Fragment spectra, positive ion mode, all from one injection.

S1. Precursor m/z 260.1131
57.0704:13 [C4H9+]
84.9598:12
87.0442:12 [C4H7O2+]
138.0546:60 [C7H8NO2+]
150.0915:8 [C9H12NO+]
154.0863:41 [C8H12NO2+]
178.0873:7 [C10H12NO2+]
196.0965:79 [C10H14NO3+]
214.1078:15 [C10H16NO4+]
224.0916:100 [C11H14NO4+]
225.0959:12
237.9086:43
242.1023:88 [C11H16NO5+]
260.1140:16 [precursor]
Assignment: Ion C11H18NO6+, likely [M+H]+ of C11H17NO6; structure open. Eluted at 1.0 min.

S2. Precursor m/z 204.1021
60.0450:3 [C2H6NO+]
84.9599:2
123.0803:1 [C8H11O+]
126.0548:1 [C6H8NO2+]
128.9506:2
138.0550:2 [C7H8NO2+]
139.9821:4
146.9615:1
163.9405:6
176.1071:22 [C11H14NO+]
177.1102:3
181.9510:2
187.0969:1
204.1020:100 [precursor]
Assignment: Ion formula C12H14NO2+; adduct and structure open. Possibly formed in the source. Eluted at 1.4 min.

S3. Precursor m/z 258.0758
84.9597:4
212.0696:4 [C13H10NO2+]
214.0862:100 [C13H12NO2+]
215.0896:15
234.9522:4
258.0760:29 [precursor]
Assignment: Best ion formula, uncertain: C14H12NO4+. Eluted at 0.4 min.

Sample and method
Organism or sample type: Homo sapiens
Acquired on: Q Exactive
Extract: ethanol-water (9:1)
Method: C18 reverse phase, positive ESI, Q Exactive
Keywords: SEED, untargeted metabolomics, fecal
Repository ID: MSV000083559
